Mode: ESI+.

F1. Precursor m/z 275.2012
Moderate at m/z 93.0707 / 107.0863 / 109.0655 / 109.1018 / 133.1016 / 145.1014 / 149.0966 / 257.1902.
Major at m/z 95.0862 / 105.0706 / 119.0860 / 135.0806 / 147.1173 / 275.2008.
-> The ion is C18H27O2+. Class: Fatty Acyls. Confidence 1.00. Retention 2.6 min.
Peaks: 93.0707: C7H9+; 95.0862: C7H11+; 105.0706: C8H9+; 107.0863: C8H11+; 109.0655: C7H9O+; 109.1018: C8H13+; 119.0860: C9H11+; 133.1016: C10H13+; 135.0806: C9H11O+; 145.1014: C11H13+; 147.1173: C11H15+; 149.0966: C10H13O+; 257.1902: C18H25O+; 275.2008: precursor

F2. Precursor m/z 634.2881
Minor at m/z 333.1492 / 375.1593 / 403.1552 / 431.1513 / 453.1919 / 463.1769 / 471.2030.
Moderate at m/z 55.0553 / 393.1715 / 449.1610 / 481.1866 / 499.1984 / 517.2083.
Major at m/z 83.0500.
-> Likely formula C32H40O12 ([M+NH4]+, ion C32H44NO12+). Confidence 0.98. Retention 2.7 min.
Peaks: 55.0553: C4H7+; 83.0500: C5H7O+; 333.1492: C22H21O3+; 393.1715: C24H25O5+; 453.1919: C26H29O7+; 471.2030: C26H31O8+; 499.1984: C27H31O9+; 517.2083: C27H33O10+

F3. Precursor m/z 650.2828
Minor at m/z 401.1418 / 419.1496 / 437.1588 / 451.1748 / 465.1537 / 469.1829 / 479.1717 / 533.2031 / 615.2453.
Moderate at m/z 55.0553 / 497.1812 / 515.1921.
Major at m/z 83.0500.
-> Likely formula C32H40O13 ([M+NH4]+, ion C32H44NO13+). Confidence 0.99. Retention 2.6 min.
Peaks: 55.0553: C4H7+; 83.0500: C5H7O+; 515.1921: C27H31O10+; 533.2031: C27H33O11+; 615.2453: C32H39O12+

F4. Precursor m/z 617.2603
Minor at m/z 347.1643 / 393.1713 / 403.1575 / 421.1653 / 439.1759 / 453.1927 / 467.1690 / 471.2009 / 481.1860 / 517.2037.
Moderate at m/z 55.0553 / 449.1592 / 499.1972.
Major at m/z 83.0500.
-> Likely formula C32H40O12 ([M+H]+, ion C32H41O12+). Confidence 0.90. Retention 2.7 min.
Peaks: 55.0553: C4H7+; 83.0500: C5H7O+; 347.1643: C23H23O3+; 393.1713: C24H25O5+; 421.1653: C25H25O6+; 439.1759: C25H27O7+; 453.1927: C26H29O7+; 471.2009: C26H31O8+; 481.1860: C27H29O8+; 499.1972: C27H31O9+

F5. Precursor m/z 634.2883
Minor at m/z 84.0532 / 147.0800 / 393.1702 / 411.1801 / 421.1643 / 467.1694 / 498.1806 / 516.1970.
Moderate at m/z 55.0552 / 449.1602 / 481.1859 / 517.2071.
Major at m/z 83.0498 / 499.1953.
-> Likely formula C32H40O12 ([M+NH4]+, ion C32H44NO12+). Confidence 0.97. Retention 2.6 min.
Peaks: 55.0552: C4H7+; 83.0498: C5H7O+; 147.0800: C10H11O+; 393.1702: C24H25O5+; 411.1801: C24H27O6+; 517.2071: C27H33O10+

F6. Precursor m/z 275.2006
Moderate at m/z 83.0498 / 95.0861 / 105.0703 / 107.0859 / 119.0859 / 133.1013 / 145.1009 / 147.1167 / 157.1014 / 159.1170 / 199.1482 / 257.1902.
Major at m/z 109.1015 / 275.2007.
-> The ion is C18H27O2+. Confidence 1.00. Retention 2.5 min.
Peaks: 83.0498: C5H7O+; 95.0861: C7H11+; 105.0703: C8H9+; 107.0859: C8H11+; 109.1015: C8H13+; 119.0859: C9H11+; 133.1013: C10H13+; 145.1009: C11H13+; 147.1167: C11H15+; 157.1014: C12H13+; 159.1170: C12H15+; 199.1482: C15H19+; 257.1902: C18H25O+; 275.2007: precursor

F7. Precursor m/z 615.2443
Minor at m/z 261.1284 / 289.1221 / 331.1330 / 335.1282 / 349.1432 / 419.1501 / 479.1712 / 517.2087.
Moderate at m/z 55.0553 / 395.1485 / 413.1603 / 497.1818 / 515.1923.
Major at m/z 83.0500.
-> Not annotated. Retention 2.7 min.

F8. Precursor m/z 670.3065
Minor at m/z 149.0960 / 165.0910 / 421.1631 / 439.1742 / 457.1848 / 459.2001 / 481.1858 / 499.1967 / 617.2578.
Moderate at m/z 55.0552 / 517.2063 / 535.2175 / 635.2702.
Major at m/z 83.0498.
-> Likely formula C32H44O14 ([M+NH4]+, ion C32H48NO14+). Confidence 0.97. Retention 2.7 min.
Peaks: 55.0552: C4H7+; 83.0498: C5H7O+; 149.0960: C10H13O+; 165.0910: C10H13O2+; 535.2175: C27H35O11+; 635.2702: C32H43O13+

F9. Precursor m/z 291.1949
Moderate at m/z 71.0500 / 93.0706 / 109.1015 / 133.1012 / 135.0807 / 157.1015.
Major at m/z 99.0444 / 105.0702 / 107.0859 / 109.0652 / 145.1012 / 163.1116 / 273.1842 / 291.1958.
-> The ion is C18H27O3+. Confidence 1.00. Retention 2.4 min.
Peaks: 71.0500: C4H7O+; 93.0706: C7H9+; 99.0444: C5H7O2+; 105.0702: C8H9+; 107.0859: C8H11+; 109.0652: C7H9O+; 109.1015: C8H13+; 133.1012: C10H13+; 135.0807: C9H11O+; 145.1012: C11H13+; 157.1015: C12H13+; 163.1116: C11H15O+; 291.1958: precursor

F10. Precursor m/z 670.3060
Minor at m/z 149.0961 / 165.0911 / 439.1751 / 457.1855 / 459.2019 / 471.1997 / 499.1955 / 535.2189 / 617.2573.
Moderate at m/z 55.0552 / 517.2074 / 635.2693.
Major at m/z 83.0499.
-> Likely formula C32H44O14 ([M+NH4]+, ion C32H48NO14+). Confidence 0.98. Retention 2.6 min.
Peaks: 55.0552: C4H7+; 83.0499: C5H7O+; 149.0961: C10H13O+; 165.0911: C10H13O2+; 459.2019: C25H31O8+; 535.2189: C27H35O11+; 635.2693: C32H43O13+

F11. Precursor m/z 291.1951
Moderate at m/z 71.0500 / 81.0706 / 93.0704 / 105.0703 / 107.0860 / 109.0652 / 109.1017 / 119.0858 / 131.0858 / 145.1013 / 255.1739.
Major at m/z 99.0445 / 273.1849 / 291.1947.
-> Likely formula C18H26O3 ([M+H]+, ion C18H27O3+). Confidence 0.77. Retention 2.6 min.
Peaks: 71.0500: C4H7O+; 81.0706: C6H9+; 93.0704: C7H9+; 99.0445: C5H7O2+; 105.0703: C8H9+; 107.0860: C8H11+; 109.0652: C7H9O+; 109.1017: C8H13+; 119.0858: C9H11+; 131.0858: C10H11+; 145.1013: C11H13+; 273.1849: C18H25O2+; 291.1947: precursor

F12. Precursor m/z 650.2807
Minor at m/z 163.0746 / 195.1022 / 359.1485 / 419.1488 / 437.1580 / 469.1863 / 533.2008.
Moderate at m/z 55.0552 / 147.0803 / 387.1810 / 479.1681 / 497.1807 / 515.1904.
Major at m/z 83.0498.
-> Likely formula C32H40O13 ([M+NH4]+, ion C32H44NO13+). Confidence 0.96. Retention 2.5 min.
Peaks: 55.0552: C4H7+; 83.0498: C5H7O+; 147.0803: C10H11O+; 195.1022: C11H15O3+; 359.1485: C20H23O6+; 387.1810: C22H27O6+; 469.1863: C26H29O8+

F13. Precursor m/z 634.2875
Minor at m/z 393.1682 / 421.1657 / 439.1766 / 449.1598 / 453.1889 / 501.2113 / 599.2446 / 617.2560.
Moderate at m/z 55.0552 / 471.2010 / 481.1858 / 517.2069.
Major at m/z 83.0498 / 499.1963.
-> Likely formula C32H40O12 ([M+NH4]+, ion C32H44NO12+). Confidence 0.97. Retention 2.5 min.
Peaks: 55.0552: C4H7+; 83.0498: C5H7O+; 439.1766: C25H27O7+; 471.2010: C26H31O8+; 499.1963: C27H31O9+; 501.2113: C27H33O9+; 517.2069: C27H33O10+

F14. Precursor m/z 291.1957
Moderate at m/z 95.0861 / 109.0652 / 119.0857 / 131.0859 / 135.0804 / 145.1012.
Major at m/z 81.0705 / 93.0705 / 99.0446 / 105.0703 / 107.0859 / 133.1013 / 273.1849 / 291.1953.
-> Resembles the [M+H-2H2O]+ spectrum of FA 18:2;O3 (m/z 293.2111); the precursor differs by -H2. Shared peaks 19, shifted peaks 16. Ion formula C18H27O3+. The link is tentative. Retention 2.7 min.
Peaks: 81.0705: C6H9+; 93.0705: C7H9+; 95.0861: C7H11+; 105.0703: C8H9+; 107.0859: C8H11+; 109.0652: C7H9O+; 119.0857: C9H11+; 131.0859: C10H11+; 133.1013: C10H13+; 135.0804: C9H11O+; 145.1012: C11H13+; 273.1849: C18H25O2+; 291.1953: precursor

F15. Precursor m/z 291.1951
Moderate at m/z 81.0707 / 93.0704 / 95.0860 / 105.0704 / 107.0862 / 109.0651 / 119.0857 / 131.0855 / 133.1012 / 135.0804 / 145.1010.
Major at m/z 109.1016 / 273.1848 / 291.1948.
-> The ion is C18H27O3+. Confidence 1.00. Retention 2.7 min.
Peaks: 81.0707: C6H9+; 93.0704: C7H9+; 95.0860: C7H11+; 105.0704: C8H9+; 107.0862: C8H11+; 109.0651: C7H9O+; 109.1016: C8H13+; 119.0857: C9H11+; 131.0855: C10H11+; 133.1012: C10H13+; 135.0804: C9H11O+; 145.1010: C11H13+; 273.1848: C18H25O2+; 291.1948: precursor

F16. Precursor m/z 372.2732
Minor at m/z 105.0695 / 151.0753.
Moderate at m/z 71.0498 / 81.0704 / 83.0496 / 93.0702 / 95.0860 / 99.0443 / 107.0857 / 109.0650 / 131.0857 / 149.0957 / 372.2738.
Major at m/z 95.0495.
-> The ion is C20H38NO5+. Confidence 1.00. Retention 2.5 min.
Peaks: 71.0498: C4H7O+; 81.0704: C6H9+; 83.0496: C5H7O+; 93.0702: C7H9+; 95.0495: C6H7O+; 95.0860: C7H11+; 99.0443: C5H7O2+; 105.0695: C8H9+; 107.0857: C8H11+; 109.0650: C7H9O+; 131.0857: C10H11+; 149.0957: C10H13O+; 151.0753: C9H11O2+; 372.2738: precursor

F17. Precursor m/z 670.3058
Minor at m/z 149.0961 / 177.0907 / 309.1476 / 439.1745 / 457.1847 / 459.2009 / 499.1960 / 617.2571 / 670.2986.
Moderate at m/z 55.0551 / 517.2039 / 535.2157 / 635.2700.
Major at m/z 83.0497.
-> Likely formula C32H44O14 ([M+NH4]+, ion C32H48NO14+). Confidence 0.98. Retention 2.7 min.
Peaks: 55.0551: C4H7+; 83.0497: C5H7O+; 149.0961: C10H13O+; 177.0907: C11H13O2+; 459.2009: C25H31O8+; 635.2700: C32H43O13+

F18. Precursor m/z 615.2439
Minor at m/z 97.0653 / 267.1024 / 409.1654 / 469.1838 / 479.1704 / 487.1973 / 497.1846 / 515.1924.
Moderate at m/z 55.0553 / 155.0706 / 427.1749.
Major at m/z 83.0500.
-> The ion is C32H39O12+. Confidence 0.95. Retention 2.8 min.
Peaks: 55.0553: C4H7+; 83.0500: C5H7O+; 97.0653: C6H9O+; 155.0706: C8H11O3+; 267.1024: C17H15O3+; 409.1654: C24H25O6+; 427.1749: C24H27O7+; 479.1704: C27H27O8+; 487.1973: C26H31O9+; 515.1924: C27H31O10+

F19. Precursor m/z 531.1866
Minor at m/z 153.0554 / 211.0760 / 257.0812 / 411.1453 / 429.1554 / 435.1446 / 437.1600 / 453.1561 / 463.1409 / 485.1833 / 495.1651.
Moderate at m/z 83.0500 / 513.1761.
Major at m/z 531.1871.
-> The ion is C27H31O11+. Confidence 1.00. Retention 2.8 min.
Peaks: 83.0500: C5H7O+; 153.0554: C8H9O3+; 211.0760: C14H11O2+; 257.0812: C15H13O4+; 411.1453: C23H23O7+; 429.1554: C23H25O8+; 435.1446: C25H23O7+; 437.1600: C25H25O7+; 453.1561: C25H25O8+; 463.1409: C26H23O8+; 485.1833: C26H29O9+; 495.1651: C27H27O9+; 513.1761: C27H29O10+; 531.1871: precursor

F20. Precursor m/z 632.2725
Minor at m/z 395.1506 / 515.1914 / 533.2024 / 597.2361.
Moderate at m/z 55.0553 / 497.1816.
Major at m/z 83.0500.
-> Likely formula C32H38O12 ([M+NH4]+, ion C32H42NO12+). Confidence 0.97. Retention 2.6 min.
Peaks: 55.0553: C4H7+; 83.0500: C5H7O+; 395.1506: C23H23O6+; 497.1816: C27H29O9+; 515.1914: C27H31O10+; 533.2024: C27H33O11+; 597.2361: C32H37O11+

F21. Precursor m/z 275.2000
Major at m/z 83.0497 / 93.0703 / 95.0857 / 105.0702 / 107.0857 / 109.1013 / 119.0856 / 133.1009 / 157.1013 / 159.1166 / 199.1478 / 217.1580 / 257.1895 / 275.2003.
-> The ion is C18H27O2+. Confidence 1.00. Retention 2.4 min.
Peaks: 83.0497: C5H7O+; 93.0703: C7H9+; 95.0857: C7H11+; 105.0702: C8H9+; 107.0857: C8H11+; 109.1013: C8H13+; 119.0856: C9H11+; 133.1009: C10H13+; 157.1013: C12H13+; 159.1166: C12H15+; 275.2003: precursor

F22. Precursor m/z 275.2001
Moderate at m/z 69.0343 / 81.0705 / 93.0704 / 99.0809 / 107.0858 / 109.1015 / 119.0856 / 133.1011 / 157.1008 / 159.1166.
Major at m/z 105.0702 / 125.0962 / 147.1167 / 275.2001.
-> The ion is C18H27O2+. Class: Fatty Acyls. Confidence 1.00. Retention 2.8 min.
Peaks: 69.0343: C4H5O+; 81.0705: C6H9+; 93.0704: C7H9+; 99.0809: C6H11O+; 105.0702: C8H9+; 107.0858: C8H11+; 109.1015: C8H13+; 119.0856: C9H11+; 125.0962: C8H13O+; 133.1011: C10H13+; 147.1167: C11H15+; 157.1008: C12H13+; 159.1166: C12H15+; 275.2001: precursor

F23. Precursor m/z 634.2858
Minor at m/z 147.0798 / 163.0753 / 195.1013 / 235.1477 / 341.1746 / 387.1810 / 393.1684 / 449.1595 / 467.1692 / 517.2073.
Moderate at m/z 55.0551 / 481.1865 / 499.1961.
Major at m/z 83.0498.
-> Likely formula C32H40O12 ([M+NH4]+, ion C32H44NO12+). Confidence 0.96. Retention 2.7 min.
Peaks: 55.0551: C4H7+; 83.0498: C5H7O+; 163.0753: C10H11O2+; 195.1013: C11H15O3+; 341.1746: C21H25O4+; 387.1810: C22H27O6+; 499.1961: C27H31O9+; 517.2073: C27H33O10+

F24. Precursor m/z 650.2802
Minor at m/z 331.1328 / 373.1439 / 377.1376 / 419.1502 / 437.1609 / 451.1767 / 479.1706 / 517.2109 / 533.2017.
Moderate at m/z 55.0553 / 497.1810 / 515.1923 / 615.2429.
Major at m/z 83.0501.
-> Likely formula C32H40O13 ([M+NH4]+, ion C32H44NO13+). Confidence 0.97. Retention 2.6 min.
Peaks: 55.0553: C4H7+; 83.0501: C5H7O+; 331.1328: C22H19O3+; 515.1923: C27H31O10+; 533.2017: C27H33O11+; 615.2429: C32H39O12+

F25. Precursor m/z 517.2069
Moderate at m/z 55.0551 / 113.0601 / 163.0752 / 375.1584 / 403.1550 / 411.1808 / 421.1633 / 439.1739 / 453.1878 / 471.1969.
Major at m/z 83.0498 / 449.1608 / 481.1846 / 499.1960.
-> The ion is C27H33O10+. Confidence 1.00. Retention 2.5 min.
Peaks: 55.0551: C4H7+; 83.0498: C5H7O+; 113.0601: C6H9O2+; 163.0752: C10H11O2+; 403.1550: C25H23O5+; 411.1808: C24H27O6+; 449.1608: C26H25O7+; 499.1960: C27H31O9+

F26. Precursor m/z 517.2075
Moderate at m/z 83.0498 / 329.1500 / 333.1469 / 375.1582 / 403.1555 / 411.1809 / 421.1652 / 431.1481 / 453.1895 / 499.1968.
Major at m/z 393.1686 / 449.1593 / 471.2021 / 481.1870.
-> Likely formula C27H32O10 ([M+H]+, ion C27H33O10+). Confidence 0.96. Retention 2.7 min.
Peaks: 83.0498: C5H7O+; 403.1555: C25H23O5+; 411.1809: C24H27O6+; 421.1652: C25H25O6+; 449.1593: C26H25O7+; 471.2021: C26H31O8+; 481.1870: C27H29O8+; 499.1968: C27H31O9+

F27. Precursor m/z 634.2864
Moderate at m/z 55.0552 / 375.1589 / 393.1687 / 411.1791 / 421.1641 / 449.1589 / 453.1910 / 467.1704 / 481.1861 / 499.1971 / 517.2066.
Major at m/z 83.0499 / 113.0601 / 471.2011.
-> Likely formula C32H40O12 ([M+NH4]+, ion C32H44NO12+). Confidence 0.96. Retention 2.5 min.
Peaks: 55.0552: C4H7+; 83.0499: C5H7O+; 113.0601: C6H9O2+; 453.1910: C26H29O7+; 471.2011: C26H31O8+; 499.1971: C27H31O9+; 517.2066: C27H33O10+

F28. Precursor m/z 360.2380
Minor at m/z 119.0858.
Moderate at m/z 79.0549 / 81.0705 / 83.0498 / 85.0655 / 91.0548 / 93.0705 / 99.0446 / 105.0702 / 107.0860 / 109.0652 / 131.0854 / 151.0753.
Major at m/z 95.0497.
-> Likely formula C18H30O6 ([M+NH4]+, ion C18H34NO6+). Confidence 0.98. Retention 2.7 min.
Peaks: 79.0549: C6H7+; 81.0705: C6H9+; 83.0498: C5H7O+; 85.0655: C5H9O+; 91.0548: C7H7+; 93.0705: C7H9+; 95.0497: C6H7O+; 99.0446: C5H7O2+; 105.0702: C8H9+; 107.0860: C8H11+; 109.0652: C7H9O+; 119.0858: C9H11+; 131.0854: C10H11+; 151.0753: C9H11O2+

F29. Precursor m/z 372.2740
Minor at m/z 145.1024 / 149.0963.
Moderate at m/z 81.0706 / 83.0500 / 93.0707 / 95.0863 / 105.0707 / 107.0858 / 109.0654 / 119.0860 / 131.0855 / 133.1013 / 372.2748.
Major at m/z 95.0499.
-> The ion is C20H38NO5+. Confidence 1.00. Retention 2.6 min.
Peaks: 81.0706: C6H9+; 83.0500: C5H7O+; 93.0707: C7H9+; 95.0499: C6H7O+; 95.0863: C7H11+; 105.0707: C8H9+; 107.0858: C8H11+; 109.0654: C7H9O+; 119.0860: C9H11+; 131.0855: C10H11+; 133.1013: C10H13+; 145.1024: C11H13+; 149.0963: C10H13O+; 372.2748: precursor

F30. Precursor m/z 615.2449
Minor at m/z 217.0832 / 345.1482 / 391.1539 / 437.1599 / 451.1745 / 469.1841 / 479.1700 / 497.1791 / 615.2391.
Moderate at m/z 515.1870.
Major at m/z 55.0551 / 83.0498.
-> The ion is C32H39O12+. Confidence 0.95. Retention 2.6 min.
Peaks: 55.0551: C4H7+; 83.0498: C5H7O+; 345.1482: C23H21O3+; 391.1539: C24H23O5+; 437.1599: C25H25O7+; 479.1700: C27H27O8+; 615.2391: precursor

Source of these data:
Sample origin: Astrotrichilia valiandra
Mass spectrometer: Q Exactive
Preparation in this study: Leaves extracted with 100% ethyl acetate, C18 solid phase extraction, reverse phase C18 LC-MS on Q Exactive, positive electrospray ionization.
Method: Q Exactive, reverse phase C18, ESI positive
Material: leaves
Extract: ethyl acetate (100%)
Title: sdiv ecometabolomics toydataset
Tags: ecometabolomics
Repository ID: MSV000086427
